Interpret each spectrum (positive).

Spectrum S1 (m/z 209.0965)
- 66.9802	4%
- 78.0825	4%
- 80.9481	8%
- 84.9599	42%
- 102.9704	5%
- 103.0545	70% "C8H7+ (C7H6O lost)"
- 111.0450	5%
- 123.0804	7%
- 125.9865	7%
- 131.0496	100% "C9H7O+ (C6H6 lost)"
- 132.0529	7%
- 139.1231	7%
- 143.9969	7%
- 146.0302	7%
- 151.0392	10%
- 151.1118	7%
- 185.9284	12%
- 192.1023	5%
- 203.9390	7%
- 209.0967	72% "C15H13O+ precursor"
Call: Likely formula C15H12O ([M+H]+, ion C15H13O+). (p = 0.92). RT = 3.3 min.
Possible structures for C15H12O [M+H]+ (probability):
- Chalcone, O=C(C=Cc1ccccc1)c1ccccc1, p=0.12
- O=C1CC(c2ccccc2)c2ccccc21, p=0.12
- 3,3-diphenylprop-1-en-1-one, O=C=CC(c1ccccc1)c1ccccc1, p=0.05
- not listed, p=0.71

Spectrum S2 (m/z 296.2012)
- 58.0656	81% "C3H8N+"
- 59.0690	3%
- 64.9778	3%
- 80.9481	4%
- 90.9767	9%
- 91.0543	5% "C7H7+"
- 91.8884	5%
- 94.8848	2%
- 105.0700	5% "C8H9+ (C12H17NO lost)"
- 123.0420	3%
- 145.8833	2%
- 171.0503	2%
- 207.1173	8% "C16H15+ (C4H11NO lost)"
- 218.8936	3%
- 232.0973	3%
- 232.9266	2%
- 233.1327	6% "C18H17+ (C2H9NO lost)"
- 278.1906	9% "C20H24N+ (H2O lost)"
- 296.2012	100% "C20H26NO+ precursor"
Call: Composition C20H26NO+; not identified further. (p = 1.00). RT = 3.4 min

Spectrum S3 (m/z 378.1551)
- 74.9503	4%
- 90.9769	7%
- 149.0146	5%
- 161.9285	4%
- 212.1087	5%
- 228.1022	10% "C14H14NO2+ (C5H10O5 lost)"
- 229.1101	5%
- 232.1340	5% "C14H18NO2+ (C5H6O5 lost)"
- 246.1123	5% "C14H16NO3+ (C5H8O4 lost)"
- 254.0814	6%
- 254.1936	4%
- 254.2394	5%
- 255.0892	10%
- 256.0971	14% "C15H14NO3+ (C4H10O4 lost)"
- 257.1010	6%
- 260.1290	16% "C15H18NO3+ (C4H6O4 lost)"
- 286.1078	19% "C16H16NO4+ (C3H8O3 lost)"
- 288.1229	23% "C16H18NO4+ (C3H6O3 lost)"
- 289.1276	6%
- 300.0878	22% "C16H14NO5+ (C3H10O2 lost)"
- 301.0912	5%
- 314.1028	6% "C17H16NO5+ (C2H8O2 lost)"
- 316.1231	5%
- 318.0978	5% "C16H16NO6+ (C3H8O lost)"
- 332.1133	100% "C17H18NO6+ (C2H6O lost)"
- 333.1171	18%
- 360.1448	43% "C19H22NO6+ (H2O lost)"
- 361.1483	14%
Call: Likely formula C19H23NO7 ([M+H]+, ion C19H24NO7+). (p = 0.88). RT = 3.4 min

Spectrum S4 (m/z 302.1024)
- 194.9408	4%
- 208.8833	9%
- 226.8939	5%
- 280.8681	4%
- 284.0919	100% "C16H14NO4+ (H2O lost)"
- 285.0953	20%
- 302.1025	53% "C16H16NO5+ precursor"
Call: Likely formula C16H15NO5 ([M+H]+, ion C16H16NO5+). (p = 0.95). RT = 3.4 min

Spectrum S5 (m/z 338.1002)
- 59.0496	1% "C3H7O+"
- 59.9522	1%
- 64.9778	1%
- 90.9767	1%
- 117.0915	1%
- 172.0799	1%
- 208.9738	1%
- 222.8346	1%
- 308.1636	1%
- 320.0895	11% "C17H15NNaO4+ (H2O lost)"
- 321.0931	2%
- 338.1001	100% "C17H17NNaO5+ precursor"
Call: Likely formula C17H17NO5 ([M+Na]+, ion C17H17NNaO5+). Another ion of the same compound would help confirm this. (p = 0.91). RT = 3.5 min

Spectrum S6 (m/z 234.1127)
- 54.0545	3%
- 59.0496	76% "C3H7O+ (C10H9NO2 lost)"
- 78.9612	4%
- 224.9023	4%
- 234.1127	100% "C13H16NO3+ precursor"
Call: Composition C13H16NO3+; not identified further. (p = 0.96). RT = 3.5 min

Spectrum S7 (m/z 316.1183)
- 284.0920	100% "C16H14NO4+ (CH4O lost)"
- 285.0954	19%
- 302.1025	46% "C16H16NO5+ (CH2 lost)"
- 303.1060	9%
Call: Likely formula C17H17NO5 ([M+H]+, ion C17H18NO5+). (p = 0.98). RT = 3.5 min

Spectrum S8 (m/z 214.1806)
- 67.0546	25% "C5H7+ (C7H17NO2 lost)"
- 69.0702	18% "C5H9+ (C7H15NO2 lost)"
- 72.0812	11%
- 81.0701	49% "C6H9+ (C6H15NO2 lost)"
- 83.0858	20% "C6H11+ (C6H13NO2 lost)"
- 85.0649	21% "C5H9O+ (C7H15NO lost)"
- 88.0759	10%
- 95.0857	100% "C7H11+ (C5H13NO2 lost)"
- 97.0649	32% "C6H9O+ (C6H15NO lost)"
- 99.0438	8% "C5H7O2+ (C7H17N lost)"
- 100.1122	24%
- 107.0858	11% "C8H11+ (C4H13NO2 lost)"
- 109.1014	31% "C8H13+ (C4H11NO2 lost)"
- 115.0753	10% "C6H11O2+ (C6H13N lost)"
- 119.0858	16% "C9H11+ (C3H13NO2 lost)"
- 121.1015	15% "C9H13+ (C3H11NO2 lost)"
- 123.0807	48%
- 133.1015	13% "C10H13+ (C2H11NO2 lost)"
- 137.0965	10% "C9H13O+ (C3H11NO lost)"
- 149.9614	18%
- 161.1329	37% "C12H17+ (2 H2O + NH3 lost)"
- 169.1698	10%
- 172.9777	15%
- 174.9773	10%
- 179.1433	11% "C12H19O+ (H2O + NH3 lost)"
- 197.1545	11% "C12H21O2+ (NH3 lost)"
- 198.0508	36%
- 214.1808	10% "C12H24NO2+ precursor"
Call: Composition C12H24NO2+; not identified further. (p = 0.93). RT = 3.7 min

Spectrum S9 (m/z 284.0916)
- 80.9479	1%
- 185.0837	1% "C12H11NO+•"
- 200.1076	1% "C13H14NO+ (C3O3 lost)"
- 213.0792	1% "C13H11NO2+•"
- 228.1021	4% "C14H14NO2+ (C2O2 lost)"
- 229.1054	1%
- 241.0732	1% "C14H11NO3+•"
- 256.0973	1% "C15H14NO3+ (CO lost)"
- 284.0919	100% "C16H14NO4+ precursor"
Call: Ion formula probably C16H14NO4+. (p = 0.68). RT = 3.8 min

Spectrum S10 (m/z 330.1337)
- 284.0919	100% "C16H14NO4+ (C2H6O lost)"
- 285.0953	18%
- 302.1024	22% "C16H16NO5+ (C2H4 lost)"
- 303.1059	5%
Call: Likely formula C18H19NO5 ([M+H]+, ion C18H20NO5+). (p = 0.98). RT = 3.8 min

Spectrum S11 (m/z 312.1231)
- 58.0656	4%
- 67.9790	2%
- 90.9172	2%
- 90.9766	5%
- 91.8898	3%
- 94.0660	3%
- 107.0806	3%
- 129.1153	3%
- 156.0110	3%
- 156.0772	3%
- 194.1058	3%
- 210.0910	4%
- 212.0713	3%
- 240.1023	9% "C15H14NO2+ (C3H4O2 lost)"
- 248.9001	3%
- 266.0813	100% "C16H12NO3+ (C2H6O lost)"
- 267.0852	22%
- 284.0921	65% "C16H14NO4+ (C2H4 lost)"
- 285.0957	9%
- 286.0704	4%
- 312.1233	94% "C18H18NO4+ precursor"
Call: Likely formula C18H17NO4 ([M+H]+, ion C18H18NO4+). (p = 0.95). RT = 3.8 min

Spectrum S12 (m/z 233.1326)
- 91.0543	48% "C7H7+ (C11H10 lost)"
- 92.0577	4%
- 105.0701	25% "C8H9+ (C10H8 lost)"
- 106.0734	2%
- 117.0701	20% "C9H9+ (C9H8 lost)"
- 118.0735	2%
- 129.0704	3% "C10H9+ (C8H8 lost)"
- 141.0703	2%
- 155.0857	10% "C12H11+ (C6H6 lost)"
- 156.0891	1%
- 178.0780	4%
- 179.0856	1%
- 191.0860	13% "C15H11+ (C3H6 lost)"
- 192.0891	1%
- 203.0860	2% "C16H11+ (C2H6 lost)"
- 204.0942	4%
- 205.1018	10% "C16H13+ (C2H4 lost)"
- 206.1047	2%
- 218.1093	12% "C17H14+•"
- 219.1127	2%
- 233.1327	100% "C18H17+ precursor"
Call: Composition C18H17+; not identified further. (p = 1.00). RT = 3.8 min

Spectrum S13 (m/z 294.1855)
- 58.0656	2%
- 90.9767	2%
- 91.0543	72% "C7H7+"
- 92.0576	6%
- 105.0701	50% "C8H9+ (C12H15NO lost)"
- 106.0734	4%
- 117.0701	50% "C9H9+ (C11H15NO lost)"
- 118.0734	5%
- 129.0702	3%
- 141.0703	2%
- 155.0857	13% "C12H11+ (C8H13NO lost)"
- 178.0780	4%
- 179.0862	4%
- 191.0860	22% "C15H11+ (C5H13NO lost)"
- 192.0888	4%
- 204.0940	3%
- 205.1017	7% "C16H13+ (C4H11NO lost)"
- 218.1092	9%
- 219.1125	2%
- 233.1327	100% "C18H17+ (C2H7NO lost)"
- 234.1360	21%
- 294.1854	30% "C20H24NO+ precursor"
Call: Composition C20H24NO+; not identified further. Likely class: Dibenzocycloheptenes. (p = 1.00). RT = 3.9 min

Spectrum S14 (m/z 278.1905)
- 58.0656	3% "C3H8N+"
- 84.0809	9% "C5H10N+ (C15H14 lost)"
- 90.9766	2%
- 91.0543	33% "C7H7+ (C13H17N lost)"
- 92.0576	3%
- 105.0701	26% "C8H9+ (C12H15N lost)"
- 106.0734	2%
- 117.0701	22% "C9H9+ (C11H15N lost)"
- 118.0733	3%
- 124.0873	1%
- 129.0703	3% "C10H9+ (C10H15N lost)"
- 141.0704	1%
- 155.0856	7% "C12H11+ (C8H13N lost)"
- 178.0781	2%
- 183.9125	2%
- 191.0859	12% "C15H11+ (C5H13N lost)"
- 192.0893	2%
- 193.1019	2% "C15H13+ (C5H11N lost)"
- 204.0443	2%
- 204.0935	2%
- 205.1018	5% "C16H13+ (C4H11N lost)"
- 213.9231	7%
- 218.1091	6% "C17H14+•"
- 233.1326	39% "C18H17+ (C2H7N lost)"
- 234.1359	8%
- 236.9386	1%
- 255.8811	1%
- 278.1905	100% "C20H24N+ precursor"
Call: Composition C20H24N+; not identified further. Likely class: Dibenzocycloheptenes. (p = 1.00). RT = 4.0 min

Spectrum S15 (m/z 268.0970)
- 184.1126	4% "C13H14N+ (C3O3 lost)"
- 212.1075	11% "C14H14NO+ (C2O2 lost)"
- 213.1109	1%
- 240.1025	1% "C15H14NO2+ (CO lost)"
- 268.0970	100% "C16H14NO3+ precursor"
Call: Composition C16H14NO3+; not identified further. Likely class: Coumarins and derivatives. (p = 0.99). RT = 4.3 min.
Possible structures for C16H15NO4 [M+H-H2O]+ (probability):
- Coumarin 343, O=C(O)c1cc2cc3c4c(c2oc1=O)CCCN4CCC3, p=0.30
- not listed, p=0.70

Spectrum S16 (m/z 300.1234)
- 268.0970	100% "C16H14NO3+ (CH4O lost)"
- 269.1003	20%
- 286.1075	29% "C16H16NO4+ (CH2 lost)"
- 287.1109	6%
Call: Likely formula C17H17NO4 ([M+H]+, ion C17H18NO4+). Likely class: Coumarins and derivatives. (p = 0.98). RT = 4.3 min.
Possible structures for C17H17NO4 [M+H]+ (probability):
- COC(=O)c1cc2cc3c4c(c2oc1=O)CCCN4CCC3 (in silico), p=0.20
- not listed, p=0.80

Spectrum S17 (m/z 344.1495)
- 64.9778	3%
- 79.0545	2%
- 89.0598	3%
- 90.9767	10%
- 97.0650	3%
- 99.0443	4%
- 113.0600	3%
- 123.0809	4%
- 135.0799	3%
- 137.0969	3%
- 226.8936	4%
- 268.0970	100% "C16H14NO3+ (C3H8O2 lost)"
- 269.1004	9%
- 286.1073	27% "C16H16NO4+ (C3H6O lost)"
- 297.0950	5%
- 298.1079	41% "C17H16NO4+ (C2H6O lost)"
- 299.1112	7%
- 300.1231	8% "C17H18NO4+ (C2H4O lost)"
- 316.1183	14% "C17H18NO5+ (C2H4 lost)"
Call: Composition C19H22NO5+; not identified further. (p = 1.00). RT = 4.3 min

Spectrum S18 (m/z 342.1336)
- 84.9464	3%
- 89.0599	3%
- 104.9687	3%
- 144.8256	3%
- 266.0819	5% "C16H12NO3+ (C3H8O2 lost)"
- 296.0919	100% "C17H14NO4+ (C2H6O lost)"
- 297.0952	17%
- 298.1076	56% "C17H16NO4+ (C2H4O lost)"
- 314.1025	45% "C17H16NO5+ (C2H4 lost)"
- 315.1060	10%
- 316.0806	4%
- 316.1186	18% "C17H18NO5+ (C2H2 lost)"
Call: Composition C19H20NO5+; not identified further. (p = 0.99). RT = 4.3 min

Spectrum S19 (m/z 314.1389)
- 268.0969	100% "C16H14NO3+ (C2H6O lost)"
- 269.1003	19%
- 286.1074	31% "C16H16NO4+ (C2H4 lost)"
- 287.1109	5%
Call: C18H19NO4, seen as [M+H]+; assigned to Coumarin 314, CCOC(=O)c1cc2cc3c4c(c2oc1=O)CCCN4CCC3. Likely class: Coumarins and derivatives. (p = 0.94). RT = 4.6 min.
Possible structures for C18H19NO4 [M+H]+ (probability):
- Coumarin 314, CCOC(=O)c1cc2cc3c4c(c2oc1=O)CCCN4CCC3, p=0.94
- not listed, p=0.06

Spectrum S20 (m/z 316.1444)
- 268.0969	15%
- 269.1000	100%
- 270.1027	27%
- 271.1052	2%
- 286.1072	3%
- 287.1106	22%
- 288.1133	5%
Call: No confident match or formula. RT = 4.6 min

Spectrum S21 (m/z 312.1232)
- 210.0917	5% "C14H12NO+ (C4H6O3 lost)"
- 266.0813	100% "C16H12NO3+ (C2H6O lost)"
- 267.0847	16%
- 268.0970	58% "C16H14NO3+ (C2H4O lost)"
- 284.0919	55% "C16H14NO4+ (C2H4 lost)"
- 285.0954	11%
- 286.1078	17% "C16H16NO4+ (C2H2 lost)"
Call: Composition C18H18NO4+; not identified further. (p = 1.00). RT = 4.8 min

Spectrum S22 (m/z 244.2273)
- 69.0702	50% "C5H9+ (C9H21NO2 lost)"
- 81.0701	21% "C6H9+ (C8H21NO2 lost)"
- 83.0857	19% "C6H11+ (C8H19NO2 lost)"
- 85.0649	18% "C5H9O+ (C9H21NO lost)"
- 95.0857	56% "C7H11+ (C7H19NO2 lost)"
- 99.0805	13% "C6H11O+ (C8H19NO lost)"
- 101.0598	8% "C5H9O2+ (C9H21N lost)"
- 107.0856	25% "C8H11+ (C6H19NO2 lost)"
- 107.9669	10%
- 109.0650	11% "C7H9O+ (C7H21NO lost)"
- 109.1014	48% "C8H13+ (C6H17NO2 lost)"
- 121.1014	43% "C9H13+ (C5H17NO2 lost)"
- 123.1170	34% "C9H15+ (C5H15NO2 lost)"
- 127.1121	14% "C8H15O+ (C6H15NO lost)"
- 128.9511	14%
- 135.1172	44%
- 149.1326	42% "C11H17+ (C3H13NO2 lost)"
- 151.1483	59% "C11H19+ (C3H11NO2 lost)"
- 152.1518	13%
- 165.1644	8% "C12H21+ (C2H9NO2 lost)"
- 169.0862	21%
- 176.9723	57%
- 191.1799	100% "C14H23+ (2 H2O + NH3 lost)"
- 192.1835	23%
- 204.9672	10%
- 209.1904	9% "C14H25O+ (H2O + NH3 lost)"
- 227.2007	82% "C14H27O2+ (NH3 lost)"
- 228.2041	18%
Call: Likely formula C14H26O2 ([M+NH4]+, ion C14H30NO2+). (p = 0.96). RT = 4.8 min

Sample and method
Mass spectrometer: Q Exactive
Study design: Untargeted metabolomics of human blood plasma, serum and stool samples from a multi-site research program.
Run details: run type: standard
Title: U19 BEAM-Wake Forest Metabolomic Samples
Tags: Serum, Plasma, Fecal
